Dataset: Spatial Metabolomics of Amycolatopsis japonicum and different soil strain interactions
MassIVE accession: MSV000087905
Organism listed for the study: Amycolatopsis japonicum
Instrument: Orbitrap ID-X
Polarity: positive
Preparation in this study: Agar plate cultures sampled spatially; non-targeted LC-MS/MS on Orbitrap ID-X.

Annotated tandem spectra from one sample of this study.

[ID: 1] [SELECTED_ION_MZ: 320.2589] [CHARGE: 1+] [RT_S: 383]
[91.055, 100] [C7H7+]  [228.198, 33]  [320.261, 28] [precursor]
Annotation: The ion is C20H34NO2+. (p = 0.99)

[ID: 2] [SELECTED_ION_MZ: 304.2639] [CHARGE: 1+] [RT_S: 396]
[58.065, 37] [C3H8N+]  [91.054, 100] [C7H7+]  [180.888, 10]  [208.883, 17]  [212.201, 26] [C13H26NO+ (C7H8 lost)]  [226.894, 24]  [304.264, 26] [precursor]
Annotation: C20H34NO+; most likely C20H34NO as [M]+. No structure assigned. Class: Benzene and substituted derivatives. (p = 0.95).
Chance of each structure for C20H34NO [M]+: CC(=O)CCCCCCCCC[N+](C)(C)Cc1ccccc1 (in silico): 0.22; something else: 0.78

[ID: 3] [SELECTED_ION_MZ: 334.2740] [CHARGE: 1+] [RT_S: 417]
[71.944, 5]  [91.055, 100] [C7H7+]  [242.213, 23]  [256.129, 5]  [266.755, 4]  [334.276, 34] [precursor]
Annotation: The ion is C21H36NO2+. (p = 0.98)

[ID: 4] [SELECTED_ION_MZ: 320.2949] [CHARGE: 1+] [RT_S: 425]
[91.054, 100] [C7H7+]  [228.233, 31]  [320.296, 29] [precursor]
Annotation: The ion is C21H38NO+. Class: Benzene and substituted derivatives. (p = 1.00)

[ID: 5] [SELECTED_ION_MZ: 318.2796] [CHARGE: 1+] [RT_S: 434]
[58.065, 37] [C3H8N+]  [91.054, 100] [C7H7+]  [226.217, 24] [C14H28NO+ (C7H8 lost)]  [318.279, 20] [precursor]
Annotation: The ion is C21H36NO+. Class: Benzene and substituted derivatives. (p = 1.00)

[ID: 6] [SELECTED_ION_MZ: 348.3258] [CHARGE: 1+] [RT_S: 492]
[91.054, 100] [C7H7+]  [256.263, 28] [C16H34NO+ (C7H8 lost)]  [348.325, 35] [precursor]
Annotation: C23H42NO+; most likely C23H42NO as [M]+. No structure assigned. Class: Benzene and substituted derivatives. (p = 0.90).
Chance of each structure for C23H42NO [M]+: CCCCCCCCCCCCC(O)C[N+](C)(C)Cc1ccccc1 (in silico): 0.16; something else: 0.84

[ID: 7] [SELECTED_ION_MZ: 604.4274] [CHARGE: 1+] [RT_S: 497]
[85.101, 17] [C6H13+]  [87.044, 18] [C4H7O2+]  [89.059, 100] [C4H9O2+]  [133.086, 43]  [173.154, 8] [C10H21O2+]  [177.111, 8]  [542.492, 7]
Annotation: C28H62NO12+; most likely C28H58O12 as [M+NH4]+. No structure assigned. Class: Organooxygen compounds. (p = 0.98).
Chance of each structure for C28H58O12 [M+NH4]+: CCCCCCOCCOCCOCCOCCOCCOCCOCCOCCOCCOCCOCCO: 0.49; CCC(C)CCOCCOCCOCCOCCOCCOCCOCCOCCOCCOCCOCCO (in silico): 0.04; something else: 0.47

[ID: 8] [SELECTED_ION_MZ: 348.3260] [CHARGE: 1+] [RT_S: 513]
[91.054, 100] [C7H7+]  [240.269, 7] [C16H34N+ (C7H8O lost)]  [256.264, 28] [C16H34NO+ (C7H8 lost)]  [348.326, 39] [precursor]
Annotation: The ion is C23H42NO+. Class: Benzene and substituted derivatives. (p = 1.00)

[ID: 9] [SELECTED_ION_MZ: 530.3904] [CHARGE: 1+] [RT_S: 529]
[71.085, 13] [C5H11+]  [87.044, 12] [C4H7O2+]  [89.059, 100] [C4H9O2+]  [101.059, 7] [C5H9O2+]  [119.071, 6] [C5H11O3+]  [133.086, 61]  [177.112, 14]  [382.282, 6]  [401.234, 9]  [513.363, 7] [C25H53O10+ (NH3 lost)]
Annotation: C25H56NO10+; most likely C25H52O10 as [M+NH4]+. No structure assigned. Class: Glycerolipids. (p = 0.97).
Chance of each structure for C25H52O10 [M+NH4]+: CCCCCCCCOCC(O)COCCOCCOCCOCCOCCOCCOCCO (in silico): 0.06; CCCCC(CC)COCC(O)COCCOCCOCCOCCOCCOCCOCCO (in silico): 0.04; something else: 0.90

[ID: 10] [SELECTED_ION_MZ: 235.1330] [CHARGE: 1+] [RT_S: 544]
[57.070, 100] [C4H9+ (C10H10O3 lost)]  [70.065, 8]  [110.071, 16]  [161.059, 9] [C10H9O2+ (C4H10O lost)]  [179.070, 18] [C10H11O3+ (C4H8 lost)]
Annotation: The ion is C14H19O3+. (p = 1.00)

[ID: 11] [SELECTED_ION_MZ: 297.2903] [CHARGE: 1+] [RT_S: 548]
[57.069, 3] [C4H9+]  [58.065, 2] [C3H8N+]  [70.065, 2] [C4H8N+]  [85.075, 2] [C4H9N2+]  [89.059, 2]  [111.091, 12] [C6H11N2+ (C12H26O lost)]  [129.102, 18] [C6H13N2O+ (C12H24 lost)]  [133.064, 7]  [224.237, 2] [C15H30N+ (C3H7NO lost)]  [297.290, 100] [precursor]
Annotation: The ion is C18H37N2O+. (p = 1.00)

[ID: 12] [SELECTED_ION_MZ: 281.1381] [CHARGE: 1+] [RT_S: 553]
[57.034, 19] [C3H5O+]  [61.029, 15] [C2H5O2+]  [69.034, 50] [C4H5O+]  [83.050, 17] [C5H7O+ (C10H14O4 lost)]  [85.029, 18] [C4H5O2+ (C11H16O3 lost)]  [91.055, 7] [C7H7+ (C8H14O5 lost)]  [107.086, 100] [C8H11+ (C7H10O5 lost)]  [111.045, 7] [C6H7O2+ (C9H14O3 lost)]  [119.086, 9]  [135.081, 76]
Annotation: The ion is C15H21O5+. (p = 1.00).
Chance of each structure for C15H22O6 [M+H-H2O]+: Cc1ccc(C2OC(CO)C(O)C(C(O)CO)O2)cc1C: 0.27; Cc1ccc(C2OCC(O)C(C(O)C(O)CO)O2)cc1C: 0.09; Cc1ccc(C2OCC(O)C(C(O)C(O)CO)O2)c(C)c1: 0.07; something else: 0.57

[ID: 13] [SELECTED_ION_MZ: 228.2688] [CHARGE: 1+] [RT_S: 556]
[55.054, 10] [C4H7+ (C11H27N lost)]  [57.070, 100] [C4H9+ (C11H25N lost)]  [68.049, 9]  [71.085, 26] [C5H11+ (C10H23N lost)]  [86.060, 16]  [86.096, 12] [C5H12N+ (C10H22 lost)]  [87.063, 7]  [87.100, 8]  [109.101, 7]  [228.269, 84] [precursor]
Annotation: The ion is C15H34N+. Class: Organonitrogen compounds. (p = 1.00)

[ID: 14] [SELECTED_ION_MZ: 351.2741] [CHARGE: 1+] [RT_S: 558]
[71.085, 13] [C5H11+]  [89.059, 100] [C4H9O2+]  [133.086, 36]  [239.149, 7] [C10H23O6+ (C8H16 lost)]
Annotation: C18H39O6+; most likely C18H38O6 as [M+H]+. No structure assigned. Class: Organooxygen compounds. (p = 0.99).
Chance of each structure for C18H38O6 [M+H]+: 3,6,9,12,15-Pentaoxatricosan-1-ol, CCCCCCCCOCCOCCOCCOCCOCCO: 0.50; CCCCCC(CC)OCCOCCOCCOCCOCCO: 0.04; something else: 0.46

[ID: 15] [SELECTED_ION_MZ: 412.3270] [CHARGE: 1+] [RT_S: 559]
[71.085, 17] [C5H11+]  [89.059, 100] [C4H9O2+]  [133.086, 45]  [177.112, 9]  [283.176, 19]
Annotation: C20H46NO7+; most likely C20H42O7 as [M+NH4]+. No structure assigned. Class: Organooxygen compounds. (p = 0.98).
Chance of each structure for C20H42O7 [M+NH4]+: CCCCCCCCOCCOCCOCCOCCOCCOCCO: 0.47; CCCCC(CC)COCCOCCOCCOCCOCCOCCO: 0.04; something else: 0.49

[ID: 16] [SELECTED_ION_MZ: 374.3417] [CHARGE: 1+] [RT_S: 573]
[67.054, 6] [C5H7+]  [81.070, 6] [C6H9+]  [83.085, 4] [C6H11+]  [84.080, 11] [C5H10N+]  [91.054, 73] [C7H7+]  [95.085, 12] [C7H11+]  [109.101, 8] [C8H13+]  [239.237, 100] [C16H31O+ (C9H13N lost)]  [282.280, 9]  [374.342, 34] [precursor]
Annotation: C25H44NO+; most likely C25H44NO as [M]+. No structure assigned. Class: Benzene and substituted derivatives. (p = 0.89).
Chance of each structure for C25H44NO [M]+: CCCCCCCCCCCC(=O)CCCC[N+](C)(C)Cc1ccccc1 (in silico): 0.15; CCCCCCCCCCCCC(=O)CCC[N+](C)(C)Cc1ccccc1 (in silico): 0.06; something else: 0.79

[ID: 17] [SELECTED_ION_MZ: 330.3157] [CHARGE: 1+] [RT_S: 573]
[69.069, 5] [C5H9+]  [84.080, 6] [C5H10N+]  [91.054, 100] [C7H7+]  [238.253, 21] [C16H32N+ (C7H8 lost)]  [330.315, 33] [precursor]
Annotation: The ion is C23H40N+. (p = 1.00)

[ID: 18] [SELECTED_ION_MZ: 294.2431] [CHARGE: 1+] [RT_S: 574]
[67.054, 42] [C5H7+]  [71.085, 100] [C5H11+]  [79.054, 33] [C6H7+]  [81.070, 44] [C6H9+]  [93.070, 38] [C7H9+]  [95.085, 44] [C7H11+ (C11H21NO2 lost)]  [107.085, 29] [C8H11+ (C10H21NO2 lost)]  [151.112, 37] [C10H15O+ (C8H17NO lost)]  [161.132, 30] [C12H17+ (C6H15NO2 lost)]  [179.143, 30] [C12H19O+ (C6H13NO lost)]
Annotation: The ion is C18H32NO2+. (p = 0.90)

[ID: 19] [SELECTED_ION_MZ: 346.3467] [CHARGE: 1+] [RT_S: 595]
[91.054, 100] [C7H7+]  [105.969, 6]  [216.801, 6]  [254.285, 32]  [294.019, 5]  [346.347, 66] [precursor]
Annotation: The ion is C24H44N+. Class: Benzene and substituted derivatives. (p = 1.00)

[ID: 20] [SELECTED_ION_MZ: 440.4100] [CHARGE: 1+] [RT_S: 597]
[81.070, 5] [C6H9+]  [84.081, 4] [C5H10N+]  [85.065, 10] [C5H9O+]  [102.091, 23] [C5H12NO+]  [123.117, 8] [C9H15+]  [283.263, 60] [C18H35O2+ (C9H19NO lost)]  [300.290, 20] [C18H38NO2+ (C9H16O lost)]  [340.321, 100] [C21H42NO2+ (C6H12O lost)]  [440.410, 57] [precursor]
Annotation: C27H54NO3+; most likely C27H53NO3 as [M+H]+. No structure assigned. Class: Fatty Acyls. (p = 0.98).
Chance of each structure for C27H53NO3 [M+H]+: CCCCCCCCCCCCCCCC(=O)OCCN1C(C)(C)CC(O)CC1(C)C (in silico): 0.20; something else: 0.80

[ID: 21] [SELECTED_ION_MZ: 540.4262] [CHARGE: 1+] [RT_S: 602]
[81.070, 7] [C6H9+]  [89.059, 24]  [102.091, 12] [C5H12NO+]  [123.117, 31] [C9H15+]  [133.086, 15]  [283.263, 29] [C18H35O2+]  [327.201, 13]  [340.321, 100] [C21H42NO2+]  [366.336, 4] [C23H44NO2+ (C8H14O4 lost)]  [540.426, 21] [precursor]
Annotation: C31H58NO6+; most likely C31H57NO6 as [M+H]+. No structure assigned. Class: Fatty Acyls. (p = 0.93).
Chance of each structure for C31H57NO6 [M+H]+: CCCCCCCCCCCCCCCC(=O)OCCN1C(C)(C)CC(OC(=O)CCC(=O)O)CC1(C)C (in silico): 0.23; something else: 0.77

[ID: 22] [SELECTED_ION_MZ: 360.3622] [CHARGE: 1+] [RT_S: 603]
[91.054, 100] [C7H7+]  [268.300, 47] [C18H38N+ (C7H8 lost)]  [360.362, 76] [precursor]
Annotation: [M]+ of C25H46N: Cetalkonium, CCCCCCCCCCCCCCCC[N+](C)(C)Cc1ccccc1, or an isomer much like it. Class: Benzene and substituted derivatives. (p = 0.97).
Chance of each structure for C25H46N [M]+: Cetalkonium, CCCCCCCCCCCCCCCC[N+](C)(C)Cc1ccccc1: 0.97; something else: 0.03

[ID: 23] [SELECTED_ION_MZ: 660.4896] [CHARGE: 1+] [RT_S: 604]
[87.044, 10] [C4H7O2+]  [89.059, 100] [C4H9O2+]  [133.086, 64]  [177.112, 14]  [503.307, 18] [C22H47O12+ (C10H23N lost)]
Annotation: C32H70NO12+; most likely C32H66O12 as [M+NH4]+. No structure assigned. Class: Organooxygen compounds. (p = 0.93).
Chance of each structure for C32H66O12 [M+NH4]+: CCCCCCCCCCOCCOCCOCCOCCOCCOCCOCCOCCOCCOCCOCCO: 0.47; something else: 0.53

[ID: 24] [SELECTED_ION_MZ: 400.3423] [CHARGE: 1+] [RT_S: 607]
[73.028, 18] [C3H5O2+]  [88.075, 4] [C4H10NO+]  [116.070, 17] [C5H10NO2+]  [119.085, 20] [C9H11+]  [134.080, 8] [C5H12NO3+]  [311.295, 100] [C20H39O2+ (C3H7NO2 lost)]  [311.335, 4]
Annotation: The ion is C23H46NO4+. (p = 1.00)

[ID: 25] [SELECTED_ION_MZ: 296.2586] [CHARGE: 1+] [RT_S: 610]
[57.070, 63] [C4H9+]  [67.054, 78] [C5H7+]  [79.054, 57] [C6H7+]  [81.069, 97] [C6H9+]  [83.085, 58] [C6H11+]  [93.070, 82] [C7H9+]  [95.085, 94] [C7H11+]  [107.085, 70] [C8H11+ (C10H23NO2 lost)]  [121.101, 100] [C9H13+ (C9H21NO2 lost)]  [135.117, 73] [C10H15+ (C8H19NO2 lost)]
Annotation: The ion is C18H34NO2+. (p = 0.98)

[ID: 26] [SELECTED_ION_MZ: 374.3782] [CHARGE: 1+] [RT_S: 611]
[63.035, 3]  [134.150, 3]  [151.893, 3]  [178.159, 41] [C12H20N+ (C14H28 lost)]  [206.190, 11] [C14H24N+ (C12H24 lost)]  [225.869, 3]  [293.215, 3]  [374.379, 100] [precursor]
Annotation: The ion is C26H48N+. Class: Pyridines and derivatives. (p = 0.98)

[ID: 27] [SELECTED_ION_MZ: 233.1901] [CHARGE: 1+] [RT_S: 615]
[57.070, 100] [C4H9+ (C12H16O lost)]  [116.900, 5]  [142.860, 5]  [173.133, 10] [C13H17+ (C3H8O lost)]  [199.186, 5]  [217.158, 8] [C15H21O+ (CH4 lost)]  [233.191, 47] [precursor]
Annotation: C16H25O+; most likely C16H24O as [M+H]+. No structure assigned. (p = 0.94).
Chance of each structure for C16H24O [M+H]+: 1-(3,5-ditert-butylphenyl)ethanone, CC(=O)c1cc(C(C)(C)C)cc(C(C)(C)C)c1: 0.13; something else: 0.87

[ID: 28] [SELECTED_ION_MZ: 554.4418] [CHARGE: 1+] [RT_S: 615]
[81.070, 7] [C6H9+]  [102.091, 11] [C5H12NO+]  [115.039, 5] [C5H7O3+]  [123.117, 24] [C9H15+]  [283.264, 29]  [340.321, 100] [C21H42NO2+]  [366.336, 4] [C23H44NO2+ (C9H16O4 lost)]  [554.441, 18] [precursor]
Annotation: The ion is C32H60NO6+. Class: Fatty Acyls. (p = 0.96)

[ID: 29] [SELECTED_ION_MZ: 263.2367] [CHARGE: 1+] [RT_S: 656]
[55.054, 13] [C4H7+]  [67.054, 76] [C5H7+ (C13H24O lost)]  [79.054, 15] [C6H7+ (C12H24O lost)]  [81.070, 94] [C6H9+ (C12H22O lost)]  [93.070, 18] [C7H9+ (C11H22O lost)]  [95.085, 100] [C7H11+ (C11H20O lost)]  [107.085, 11] [C8H11+ (C10H20O lost)]  [109.101, 48] [C8H13+ (C10H18O lost)]  [121.101, 10] [C9H13+ (C9H18O lost)]  [123.117, 16] [C9H15+ (C9H16O lost)]
Annotation: The ion is C18H31O+. Class: Fatty Acyls. (p = 1.00)

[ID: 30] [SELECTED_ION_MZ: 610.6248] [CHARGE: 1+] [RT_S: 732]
[281.295, 40] [C18H37N2+]  [282.279, 99] [C18H36NO+]  [299.306, 42] [C18H39N2O+]  [309.326, 37] [C20H41N2+]  [310.310, 100] [C20H40NO+]  [311.294, 11] [C20H39O2+]  [327.337, 38] [C20H43N2O+]  [565.566, 42] [C36H73N2O2+ (C2H7N lost)]
Annotation: The ion is C38H80N3O2+. This ion alone may not settle the call. (p = 0.93)
